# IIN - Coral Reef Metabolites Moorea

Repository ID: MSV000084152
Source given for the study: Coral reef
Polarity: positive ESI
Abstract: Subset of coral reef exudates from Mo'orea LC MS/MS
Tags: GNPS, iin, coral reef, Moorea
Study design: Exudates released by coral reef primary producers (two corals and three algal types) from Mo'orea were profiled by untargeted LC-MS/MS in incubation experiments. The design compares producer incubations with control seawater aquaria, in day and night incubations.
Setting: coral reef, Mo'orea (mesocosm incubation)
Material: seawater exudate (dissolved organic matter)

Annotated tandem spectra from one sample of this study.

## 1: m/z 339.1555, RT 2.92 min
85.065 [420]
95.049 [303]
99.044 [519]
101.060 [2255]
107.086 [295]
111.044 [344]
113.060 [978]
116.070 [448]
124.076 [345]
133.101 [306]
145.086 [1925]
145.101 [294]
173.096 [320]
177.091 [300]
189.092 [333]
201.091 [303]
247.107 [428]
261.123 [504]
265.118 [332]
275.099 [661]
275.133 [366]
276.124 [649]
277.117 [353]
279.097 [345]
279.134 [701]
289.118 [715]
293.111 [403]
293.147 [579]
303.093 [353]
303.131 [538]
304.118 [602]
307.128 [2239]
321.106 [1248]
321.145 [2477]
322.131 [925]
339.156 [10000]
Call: Best ion formula, uncertain: C16H23N2O6+.
Peak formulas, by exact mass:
- 339.156: C16H23N2O6+ precursor
- 321.145: C16H21N2O5+ loss of H2O
- 307.128: C15H19N2O5+ loss of CH4O
- 304.118: C16H18NO5+ loss of H2O + NH3
- 289.118: C15H17N2O4+ loss of CH6O2
- 279.134: C14H19N2O4+ loss of C2H4O2
- 279.097: C13H15N2O5+ loss of C3H8O
- 276.124: C15H18NO4+ loss of CH5NO2
- 265.118: C13H17N2O4+ loss of C3H6O2
- 247.107: C13H15N2O3+ loss of C3H8O3
- 201.091: C13H13O2+
- 189.092: C12H13O2+
- 177.091: C11H13O2+
- 173.096: C12H13O+
- 145.101: C11H13+
- 145.086: C7H13O3+
- 133.101: C10H13+
- 124.076: C7H10NO+
- 116.070: C5H10NO2+
- 113.060: C6H9O2+
- 111.044: C6H7O2+
- 107.086: C8H11+
- 101.060: C5H9O2+
- 99.044: C5H7O2+
- 95.049: C6H7O+
- 85.065: C5H9O+

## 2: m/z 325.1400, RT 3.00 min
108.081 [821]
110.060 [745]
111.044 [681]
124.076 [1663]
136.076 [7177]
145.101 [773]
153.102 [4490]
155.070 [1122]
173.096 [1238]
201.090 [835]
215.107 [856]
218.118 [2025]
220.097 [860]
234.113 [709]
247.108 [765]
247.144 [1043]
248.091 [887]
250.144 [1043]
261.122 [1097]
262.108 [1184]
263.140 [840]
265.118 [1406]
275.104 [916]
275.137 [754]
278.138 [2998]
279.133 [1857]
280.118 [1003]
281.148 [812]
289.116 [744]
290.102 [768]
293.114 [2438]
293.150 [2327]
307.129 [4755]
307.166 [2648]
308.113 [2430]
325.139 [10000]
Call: Composition C15H21N2O6+; not identified further.
Peak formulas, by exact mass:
- 325.139: C15H21N2O6+ precursor
- 308.113: C15H18NO6+ loss of NH3
- 307.129: C15H19N2O5+ loss of H2O
- 293.114: C14H17N2O5+ loss of CH4O
- 290.102: C15H16NO5+ loss of H2O + NH3
- 280.118: C14H18NO5+ loss of CH3NO
- 265.118: C13H17N2O4+ loss of C2H4O2
- 263.140: C14H19N2O3+ loss of CH2O3
- 262.108: C14H16NO4+ loss of CH5NO2
- 250.144: C14H20NO3+ loss of CHNO3
- 248.091: C13H14NO4+ loss of C2H7NO2
- 247.144: C14H19N2O2+ loss of CH2O4
- 247.108: C13H15N2O3+ loss of C2H6O3
- 234.113: C13H16NO3+ loss of C2H5NO3
- 220.097: C12H14NO3+
- 218.118: C13H16NO2+
- 215.107: C14H15O2+
- 173.096: C12H13O+
- 155.070: C8H11O3+
- 153.102: C8H13N2O+
- 145.101: C11H13+
- 136.076: C8H10NO+
- 124.076: C7H10NO+
- 111.044: C6H7O2+
- 110.060: C6H8NO+
- 108.081: C7H10N+

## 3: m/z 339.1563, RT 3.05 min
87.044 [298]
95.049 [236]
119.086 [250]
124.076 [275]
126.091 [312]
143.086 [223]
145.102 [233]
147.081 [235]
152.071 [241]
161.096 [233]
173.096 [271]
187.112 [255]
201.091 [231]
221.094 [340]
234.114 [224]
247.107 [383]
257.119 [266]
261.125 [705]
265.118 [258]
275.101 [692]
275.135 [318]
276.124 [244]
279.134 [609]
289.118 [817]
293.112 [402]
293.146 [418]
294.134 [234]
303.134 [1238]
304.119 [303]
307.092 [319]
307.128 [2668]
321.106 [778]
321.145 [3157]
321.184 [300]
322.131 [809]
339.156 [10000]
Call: Composition C16H23N2O6+; not identified further.
Ranked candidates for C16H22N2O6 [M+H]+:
- 0.11 Pyriferine b, C=C1CCC(OC)C(=O)C1=C(O)C1(C)NC(=O)CCC(N)C(=O)O1
- 0.89 something else
Peak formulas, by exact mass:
- 339.156: C16H23N2O6+ precursor
- 321.145: C16H21N2O5+ loss of H2O
- 307.128: C15H19N2O5+ loss of CH4O
- 303.134: C16H19N2O4+ loss of 2 H2O
- 294.134: C15H20NO5+ loss of CH3NO
- 289.118: C15H17N2O4+ loss of CH6O2
- 279.134: C14H19N2O4+ loss of C2H4O2
- 276.124: C15H18NO4+ loss of CH5NO2
- 265.118: C13H17N2O4+ loss of C3H6O2
- 261.125: C14H17N2O3+ loss of C2H6O3
- 247.107: C13H15N2O3+ loss of C3H8O3
- 234.114: C13H16NO3+
- 201.091: C13H13O2+
- 187.112: C13H15O+
- 173.096: C12H13O+
- 161.096: C11H13O+
- 152.071: C8H10NO2+
- 147.081: C10H11O+
- 145.102: C11H13+
- 143.086: C11H11+
- 126.091: C7H12NO+
- 124.076: C7H10NO+
- 119.086: C9H11+
- 95.049: C6H7O+
- 87.044: C4H7O2+

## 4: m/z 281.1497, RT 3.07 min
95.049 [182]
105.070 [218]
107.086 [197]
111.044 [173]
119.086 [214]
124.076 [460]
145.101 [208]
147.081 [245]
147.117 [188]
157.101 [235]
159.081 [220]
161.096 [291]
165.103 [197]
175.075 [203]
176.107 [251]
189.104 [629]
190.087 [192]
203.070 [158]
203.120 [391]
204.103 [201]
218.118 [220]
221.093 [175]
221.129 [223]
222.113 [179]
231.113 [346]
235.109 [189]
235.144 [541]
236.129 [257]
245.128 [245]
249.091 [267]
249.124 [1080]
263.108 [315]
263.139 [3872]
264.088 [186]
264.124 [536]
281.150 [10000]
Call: Composition C14H21N2O4+; not identified further.
Peak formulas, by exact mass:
- 281.150: C14H21N2O4+ precursor
- 264.124: C14H18NO4+ loss of NH3
- 263.139: C14H19N2O3+ loss of H2O
- 249.124: C13H17N2O3+ loss of CH4O
- 245.128: C14H17N2O2+ loss of 2 H2O
- 236.129: C13H18NO3+ loss of CH3NO
- 235.144: C13H19N2O2+ loss of CH2O2
- 231.113: C13H15N2O2+ loss of CH6O2
- 222.113: C12H16NO3+ loss of C2H5NO
- 221.129: C12H17N2O2+ loss of C2H4O2
- 221.093: C11H13N2O3+ loss of C3H8O
- 218.118: C13H16NO2+ loss of CH5NO2
- 204.103: C12H14NO2+ loss of C2H7NO2
- 203.070: C12H11O3+ loss of C2H10N2O
- 190.087: C11H12NO2+ loss of C3H9NO2
- 176.107: C11H14NO+
- 175.075: C11H11O2+
- 165.103: C9H13N2O+
- 161.096: C11H13O+
- 159.081: C11H11O+
- 157.101: C12H13+
- 147.117: C11H15+
- 147.081: C10H11O+
- 145.101: C11H13+
- 124.076: C7H10NO+
- 119.086: C9H11+
- 111.044: C6H7O2+
- 107.086: C8H11+
- 105.070: C8H9+
- 95.049: C6H7O+

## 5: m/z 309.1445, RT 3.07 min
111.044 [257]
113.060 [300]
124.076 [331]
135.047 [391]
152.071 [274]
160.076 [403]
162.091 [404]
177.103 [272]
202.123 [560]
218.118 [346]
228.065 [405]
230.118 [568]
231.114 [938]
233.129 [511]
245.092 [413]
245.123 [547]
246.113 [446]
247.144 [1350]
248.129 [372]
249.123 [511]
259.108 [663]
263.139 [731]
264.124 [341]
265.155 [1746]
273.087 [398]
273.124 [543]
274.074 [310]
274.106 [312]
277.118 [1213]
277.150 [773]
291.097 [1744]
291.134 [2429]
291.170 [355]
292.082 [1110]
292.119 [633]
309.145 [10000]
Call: Composition C15H21N2O5+; not identified further.
Peak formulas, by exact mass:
- 309.145: C15H21N2O5+ precursor
- 292.119: C15H18NO5+ loss of NH3
- 291.134: C15H19N2O4+ loss of H2O
- 277.118: C14H17N2O4+ loss of CH4O
- 273.124: C15H17N2O3+ loss of 2 H2O
- 265.155: C14H21N2O3+ loss of CO2
- 264.124: C14H18NO4+ loss of CH3NO
- 263.139: C14H19N2O3+ loss of CH2O2
- 259.108: C14H15N2O3+ loss of CH6O2
- 249.123: C13H17N2O3+ loss of C2H4O2
- 248.129: C14H18NO3+ loss of CH3NO2
- 247.144: C14H19N2O2+ loss of CH2O3
- 246.113: C14H16NO3+ loss of CH5NO2
- 245.092: C13H13N2O3+ loss of C2H8O2
- 233.129: C13H17N2O2+ loss of C2H4O3
- 230.118: C14H16NO2+ loss of CH5NO3
- 228.065: C13H10NO3+ loss of C2H11NO2
- 218.118: C13H16NO2+ loss of C2H5NO3
- 202.123: C13H16NO+
- 177.103: C10H13N2O+
- 162.091: C10H12NO+
- 160.076: C10H10NO+
- 152.071: C8H10NO2+
- 124.076: C7H10NO+
- 113.060: C6H9O2+
- 111.044: C6H7O2+

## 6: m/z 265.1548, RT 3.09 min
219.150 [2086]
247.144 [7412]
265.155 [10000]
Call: Composition C14H21N2O3+; not identified further.
Peak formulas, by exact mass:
- 265.155: C14H21N2O3+ precursor
- 247.144: C14H19N2O2+ loss of H2O
- 219.150: C13H19N2O+ loss of CH2O2

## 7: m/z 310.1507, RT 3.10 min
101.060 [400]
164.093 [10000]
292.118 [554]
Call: Composition C13H20N5O4+; not identified further.
Peak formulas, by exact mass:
- 164.093: C7H10N5+
- 101.060: C5H9O2+

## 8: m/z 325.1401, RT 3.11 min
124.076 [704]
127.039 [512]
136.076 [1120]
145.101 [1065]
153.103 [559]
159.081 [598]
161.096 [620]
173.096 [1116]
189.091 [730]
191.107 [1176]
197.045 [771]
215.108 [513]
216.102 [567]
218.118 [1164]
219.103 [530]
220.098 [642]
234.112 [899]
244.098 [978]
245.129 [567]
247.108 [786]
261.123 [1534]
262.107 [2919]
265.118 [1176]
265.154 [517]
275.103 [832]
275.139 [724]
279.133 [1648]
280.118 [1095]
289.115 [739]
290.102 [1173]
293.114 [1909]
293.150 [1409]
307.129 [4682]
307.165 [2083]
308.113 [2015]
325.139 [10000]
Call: Composition C15H21N2O6+; not identified further.
Peak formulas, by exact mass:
- 325.139: C15H21N2O6+ precursor
- 308.113: C15H18NO6+ loss of NH3
- 307.129: C15H19N2O5+ loss of H2O
- 293.114: C14H17N2O5+ loss of CH4O
- 290.102: C15H16NO5+ loss of H2O + NH3
- 280.118: C14H18NO5+ loss of CH3NO
- 279.133: C14H19N2O4+ loss of CH2O2
- 275.103: C14H15N2O4+ loss of CH6O2
- 265.118: C13H17N2O4+ loss of C2H4O2
- 262.107: C14H16NO4+ loss of CH5NO2
- 261.123: C14H17N2O3+ loss of CH2O2 + H2O
- 247.108: C13H15N2O3+ loss of C2H6O3
- 245.129: C14H17N2O2+ loss of CH4O4
- 244.098: C14H14NO3+ loss of CH7NO3
- 234.112: C13H16NO3+ loss of C2H5NO3
- 220.098: C12H14NO3+
- 218.118: C13H16NO2+
- 216.102: C13H14NO2+
- 215.108: C14H15O2+
- 197.045: C9H9O5+
- 191.107: C12H15O2+
- 189.091: C12H13O2+
- 173.096: C12H13O+
- 161.096: C11H13O+
- 159.081: C11H11O+
- 153.103: C8H13N2O+
- 145.101: C11H13+
- 136.076: C8H10NO+
- 127.039: C6H7O3+
- 124.076: C7H10NO+

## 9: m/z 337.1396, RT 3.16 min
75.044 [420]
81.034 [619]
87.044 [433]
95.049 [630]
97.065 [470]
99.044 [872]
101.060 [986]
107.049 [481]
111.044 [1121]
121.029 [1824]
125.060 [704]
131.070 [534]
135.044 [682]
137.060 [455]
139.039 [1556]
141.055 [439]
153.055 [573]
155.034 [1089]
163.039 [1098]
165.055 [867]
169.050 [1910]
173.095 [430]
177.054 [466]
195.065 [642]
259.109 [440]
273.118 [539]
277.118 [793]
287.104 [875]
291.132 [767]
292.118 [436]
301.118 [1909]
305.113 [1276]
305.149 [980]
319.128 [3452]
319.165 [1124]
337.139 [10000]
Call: Best ion formula, uncertain: C16H21N2O6+.
Peak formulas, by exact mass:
- 337.139: C16H21N2O6+ precursor
- 319.128: C16H19N2O5+ loss of H2O
- 305.113: C15H17N2O5+ loss of CH4O
- 301.118: C16H17N2O4+ loss of 2 H2O
- 292.118: C15H18NO5+ loss of CH3NO
- 287.104: C15H15N2O4+ loss of CH6O2
- 277.118: C14H17N2O4+ loss of C2H4O2
- 195.065: C10H11O4+
- 177.054: C10H9O3+
- 169.050: C8H9O4+
- 165.055: C9H9O3+
- 163.039: C9H7O3+
- 155.034: C7H7O4+
- 153.055: C8H9O3+
- 141.055: C7H9O3+
- 139.039: C7H7O3+
- 137.060: C8H9O2+
- 135.044: C8H7O2+
- 131.070: C6H11O3+
- 125.060: C7H9O2+
- 121.029: C7H5O2+
- 111.044: C6H7O2+
- 107.049: C7H7O+
- 101.060: C5H9O2+
- 99.044: C5H7O2+
- 97.065: C6H9O+
- 95.049: C6H7O+
- 87.044: C4H7O2+
- 81.034: C5H5O+
- 75.044: C3H7O2+

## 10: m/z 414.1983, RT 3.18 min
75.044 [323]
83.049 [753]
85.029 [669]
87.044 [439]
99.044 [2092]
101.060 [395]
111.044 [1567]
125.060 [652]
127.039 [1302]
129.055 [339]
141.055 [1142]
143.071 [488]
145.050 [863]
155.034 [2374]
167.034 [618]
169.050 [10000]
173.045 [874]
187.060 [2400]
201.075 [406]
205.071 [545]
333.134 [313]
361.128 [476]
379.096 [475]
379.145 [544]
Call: Likely formula C16H28O11 ([M+NH4]+, ion C16H32NO11+). Class: Organooxygen compounds.
Peak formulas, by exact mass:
- 205.071: C8H13O6+
- 201.075: C9H13O5+
- 187.060: C8H11O5+
- 173.045: C7H9O5+
- 169.050: C8H9O4+
- 167.034: C8H7O4+
- 155.034: C7H7O4+
- 145.050: C6H9O4+
- 143.071: C7H11O3+
- 141.055: C7H9O3+
- 127.039: C6H7O3+
- 125.060: C7H9O2+
- 111.044: C6H7O2+
- 99.044: C5H7O2+
- 87.044: C4H7O2+
- 85.029: C4H5O2+
- 83.049: C5H7O+

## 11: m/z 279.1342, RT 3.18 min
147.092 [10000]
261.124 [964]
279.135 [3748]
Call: Composition C14H19N2O4+; not identified further. Class: Nucleoside and nucleotide analogues.
Peak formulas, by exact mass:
- 279.135: C14H19N2O4+ precursor
- 261.124: C14H17N2O3+ loss of H2O
- 147.092: C9H11N2+

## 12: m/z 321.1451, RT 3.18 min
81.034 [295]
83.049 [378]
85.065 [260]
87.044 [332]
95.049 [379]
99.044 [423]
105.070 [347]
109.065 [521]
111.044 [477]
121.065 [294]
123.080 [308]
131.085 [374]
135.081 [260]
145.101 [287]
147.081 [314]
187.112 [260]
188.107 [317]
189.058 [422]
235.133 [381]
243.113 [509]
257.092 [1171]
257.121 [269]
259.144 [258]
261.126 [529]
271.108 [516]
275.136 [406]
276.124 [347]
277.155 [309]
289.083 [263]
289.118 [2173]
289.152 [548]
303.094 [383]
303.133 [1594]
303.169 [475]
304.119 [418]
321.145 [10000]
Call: Composition C16H21N2O5+; not identified further.
Peak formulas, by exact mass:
- 321.145: C16H21N2O5+ precursor
- 304.119: C16H18NO5+ loss of NH3
- 303.133: C16H19N2O4+ loss of H2O
- 289.118: C15H17N2O4+ loss of CH4O
- 277.155: C15H21N2O3+ loss of CO2
- 276.124: C15H18NO4+ loss of CH3NO
- 271.108: C15H15N2O3+ loss of CH6O2
- 259.144: C15H19N2O2+ loss of CH2O3
- 257.092: C14H13N2O3+ loss of C2H8O2
- 243.113: C14H15N2O2+ loss of C2H6O3
- 235.133: C14H19O3+ loss of C2H2N2O2
- 188.107: C12H14NO+
- 187.112: C13H15O+
- 147.081: C10H11O+
- 145.101: C11H13+
- 135.081: C9H11O+
- 131.085: C10H11+
- 123.080: C8H11O+
- 121.065: C8H9O+
- 111.044: C6H7O2+
- 109.065: C7H9O+
- 105.070: C8H9+
- 99.044: C5H7O2+
- 95.049: C6H7O+
- 87.044: C4H7O2+
- 85.065: C5H9O+
- 83.049: C5H7O+
- 81.034: C5H5O+

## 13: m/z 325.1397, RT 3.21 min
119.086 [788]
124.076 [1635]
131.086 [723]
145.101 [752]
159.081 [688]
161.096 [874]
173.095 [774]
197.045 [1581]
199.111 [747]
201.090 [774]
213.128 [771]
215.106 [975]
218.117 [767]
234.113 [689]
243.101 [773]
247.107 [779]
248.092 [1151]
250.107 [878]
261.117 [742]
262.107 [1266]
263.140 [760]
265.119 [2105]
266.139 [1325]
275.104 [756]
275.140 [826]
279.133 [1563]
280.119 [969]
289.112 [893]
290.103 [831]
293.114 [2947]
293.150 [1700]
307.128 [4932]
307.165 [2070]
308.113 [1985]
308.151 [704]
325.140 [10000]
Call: Composition C15H21N2O6+; not identified further.
Peak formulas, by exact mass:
- 325.140: C15H21N2O6+ precursor
- 308.113: C15H18NO6+ loss of NH3
- 307.128: C15H19N2O5+ loss of H2O
- 293.114: C14H17N2O5+ loss of CH4O
- 290.103: C15H16NO5+ loss of H2O + NH3
- 280.119: C14H18NO5+ loss of CH3NO
- 279.133: C14H19N2O4+ loss of CH2O2
- 266.139: C14H20NO4+ loss of CHNO2
- 265.119: C13H17N2O4+ loss of C2H4O2
- 263.140: C14H19N2O3+ loss of CH2O3
- 262.107: C14H16NO4+ loss of CH5NO2
- 250.107: C13H16NO4+ loss of C2H5NO2
- 248.092: C13H14NO4+ loss of C2H7NO2
- 247.107: C13H15N2O3+ loss of C2H6O3
- 234.113: C13H16NO3+ loss of C2H5NO3
- 218.117: C13H16NO2+
- 215.106: C14H15O2+
- 201.090: C13H13O2+
- 199.111: C14H15O+
- 197.045: C9H9O5+
- 173.095: C12H13O+
- 161.096: C11H13O+
- 159.081: C11H11O+
- 145.101: C11H13+
- 131.086: C10H11+
- 124.076: C7H10NO+
- 119.086: C9H11+

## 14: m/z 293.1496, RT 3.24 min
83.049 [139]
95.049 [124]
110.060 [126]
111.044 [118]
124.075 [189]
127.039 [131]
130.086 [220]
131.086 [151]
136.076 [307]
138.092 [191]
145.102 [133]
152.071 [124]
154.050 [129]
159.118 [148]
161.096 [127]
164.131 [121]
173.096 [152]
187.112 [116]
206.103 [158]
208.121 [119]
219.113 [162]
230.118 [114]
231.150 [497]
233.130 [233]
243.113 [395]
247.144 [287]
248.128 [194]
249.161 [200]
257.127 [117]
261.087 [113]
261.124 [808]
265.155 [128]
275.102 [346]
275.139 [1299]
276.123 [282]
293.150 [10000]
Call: Best ion formula, uncertain: C15H21N2O4+.
Peak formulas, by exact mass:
- 293.150: C15H21N2O4+ precursor
- 276.123: C15H18NO4+ loss of NH3
- 275.139: C15H19N2O3+ loss of H2O
- 265.155: C14H21N2O3+ loss of CO
- 261.124: C14H17N2O3+ loss of CH4O
- 249.161: C14H21N2O2+ loss of CO2
- 248.128: C14H18NO3+ loss of CH3NO
- 247.144: C14H19N2O2+ loss of CH2O2
- 243.113: C14H15N2O2+ loss of CH6O2
- 231.150: C14H19N2O+ loss of CH2O3
- 230.118: C14H16NO2+ loss of CH5NO2
- 219.113: C12H15N2O2+ loss of C3H6O2
- 187.112: C13H15O+
- 173.096: C12H13O+
- 161.096: C11H13O+
- 159.118: C12H15+
- 154.050: C7H8NO3+
- 152.071: C8H10NO2+
- 145.102: C11H13+
- 138.092: C8H12NO+
- 136.076: C8H10NO+
- 131.086: C10H11+
- 130.086: C6H12NO2+
- 127.039: C6H7O3+
- 124.075: C7H10NO+
- 111.044: C6H7O2+
- 110.060: C6H8NO+
- 95.049: C6H7O+
- 83.049: C5H7O+

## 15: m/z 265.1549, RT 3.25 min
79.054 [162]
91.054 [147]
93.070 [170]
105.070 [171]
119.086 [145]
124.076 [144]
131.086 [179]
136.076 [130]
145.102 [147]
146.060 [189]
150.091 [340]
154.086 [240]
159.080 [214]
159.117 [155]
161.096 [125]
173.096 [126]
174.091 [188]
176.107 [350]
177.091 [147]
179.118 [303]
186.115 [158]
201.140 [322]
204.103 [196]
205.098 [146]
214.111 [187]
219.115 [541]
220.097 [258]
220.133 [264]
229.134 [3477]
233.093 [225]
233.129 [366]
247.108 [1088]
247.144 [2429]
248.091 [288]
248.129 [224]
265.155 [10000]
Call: Composition C14H21N2O3+; not identified further.
Peak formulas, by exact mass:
- 265.155: C14H21N2O3+ precursor
- 248.129: C14H18NO3+ loss of NH3
- 247.144: C14H19N2O2+ loss of H2O
- 233.129: C13H17N2O2+ loss of CH4O
- 229.134: C14H17N2O+ loss of 2 H2O
- 220.133: C13H18NO2+ loss of CH3NO
- 220.097: C12H14NO3+ loss of C2H7N
- 205.098: C11H13N2O2+ loss of C3H8O
- 204.103: C12H14NO2+ loss of C2H7NO
- 179.118: C10H15N2O+ loss of C4H6O2
- 177.091: C11H13O2+ loss of C3H8N2O
- 176.107: C11H14NO+ loss of C3H7NO2
- 174.091: C11H12NO+ loss of C3H9NO2
- 159.117: C12H15+
- 159.080: C11H11O+
- 154.086: C8H12NO2+
- 150.091: C9H12NO+
- 146.060: C9H8NO+
- 145.102: C11H13+
- 131.086: C10H11+
- 124.076: C7H10NO+
- 119.086: C9H11+
- 105.070: C8H9+
- 93.070: C7H9+
- 91.054: C7H7+
- 79.054: C6H7+

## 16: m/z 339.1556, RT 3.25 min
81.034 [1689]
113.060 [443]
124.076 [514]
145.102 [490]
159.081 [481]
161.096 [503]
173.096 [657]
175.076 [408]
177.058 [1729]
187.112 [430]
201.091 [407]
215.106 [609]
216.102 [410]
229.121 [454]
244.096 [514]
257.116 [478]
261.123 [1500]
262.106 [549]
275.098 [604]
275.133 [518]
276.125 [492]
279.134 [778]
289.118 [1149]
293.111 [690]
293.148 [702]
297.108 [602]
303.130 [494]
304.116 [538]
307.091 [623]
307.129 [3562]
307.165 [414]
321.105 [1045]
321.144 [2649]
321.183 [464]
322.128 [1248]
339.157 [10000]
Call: Best ion formula, uncertain: C16H23N2O6+.
Ranked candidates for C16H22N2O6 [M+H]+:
- 0.10 Pyriferine b, C=C1CCC(OC)C(=O)C1=C(O)C1(C)NC(=O)CCC(N)C(=O)O1
- 0.90 something else
Peak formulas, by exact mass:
- 339.157: C16H23N2O6+ precursor
- 322.128: C16H20NO6+ loss of NH3
- 321.144: C16H21N2O5+ loss of H2O
- 307.129: C15H19N2O5+ loss of CH4O
- 297.108: C13H17N2O6+ loss of C3H6
- 289.118: C15H17N2O4+ loss of CH6O2
- 279.134: C14H19N2O4+ loss of C2H4O2
- 261.123: C14H17N2O3+ loss of C2H6O3
- 216.102: C13H14NO2+
- 201.091: C13H13O2+
- 187.112: C13H15O+
- 177.058: C13H7N+•
- 175.076: C11H11O2+
- 173.096: C12H13O+
- 161.096: C11H13O+
- 159.081: C11H11O+
- 145.102: C11H13+
- 124.076: C7H10NO+
- 113.060: C6H9O2+
- 81.034: C5H5O+

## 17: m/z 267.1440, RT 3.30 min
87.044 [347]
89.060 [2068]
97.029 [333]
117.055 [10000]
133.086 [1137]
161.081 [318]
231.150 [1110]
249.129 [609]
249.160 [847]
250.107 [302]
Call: Likely formula C11H22O7 ([M+H]+, ion C11H23O7+). Class: Carboxylic acids and derivatives.
Ranked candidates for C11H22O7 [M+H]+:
- 0.22 COC(=O)COCCOCCOCCOCCO
- 0.78 something else
Peak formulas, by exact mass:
- 133.086: C6H13O3+
- 117.055: C5H9O3+
- 89.060: C4H9O2+

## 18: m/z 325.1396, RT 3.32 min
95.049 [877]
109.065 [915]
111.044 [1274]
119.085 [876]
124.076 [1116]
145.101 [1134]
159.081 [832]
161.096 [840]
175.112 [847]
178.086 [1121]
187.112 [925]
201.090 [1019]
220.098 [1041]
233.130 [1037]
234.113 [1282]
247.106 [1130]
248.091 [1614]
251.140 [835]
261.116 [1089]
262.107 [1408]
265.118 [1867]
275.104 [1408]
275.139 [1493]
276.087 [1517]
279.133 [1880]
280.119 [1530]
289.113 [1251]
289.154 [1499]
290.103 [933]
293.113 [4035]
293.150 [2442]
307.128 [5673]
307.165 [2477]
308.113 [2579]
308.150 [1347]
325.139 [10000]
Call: Composition C15H21N2O6+; not identified further.
Peak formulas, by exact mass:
- 325.139: C15H21N2O6+ precursor
- 308.113: C15H18NO6+ loss of NH3
- 307.128: C15H19N2O5+ loss of H2O
- 293.113: C14H17N2O5+ loss of CH4O
- 290.103: C15H16NO5+ loss of H2O + NH3
- 280.119: C14H18NO5+ loss of CH3NO
- 276.087: C14H14NO5+ loss of CH7NO
- 275.104: C14H15N2O4+ loss of CH6O2
- 265.118: C13H17N2O4+ loss of C2H4O2
- 262.107: C14H16NO4+ loss of CH5NO2
- 251.140: C13H19N2O3+ loss of C2H2O3
- 248.091: C13H14NO4+ loss of C2H7NO2
- 234.113: C13H16NO3+ loss of C2H5NO3
- 233.130: C13H17N2O2+ loss of C2H4O4
- 220.098: C12H14NO3+
- 187.112: C13H15O+
- 178.086: C10H12NO2+
- 175.112: C12H15O+
- 161.096: C11H13O+
- 159.081: C11H11O+
- 145.101: C11H13+
- 124.076: C7H10NO+
- 119.085: C9H11+
- 111.044: C6H7O2+
- 109.065: C7H9O+
- 95.049: C6H7O+
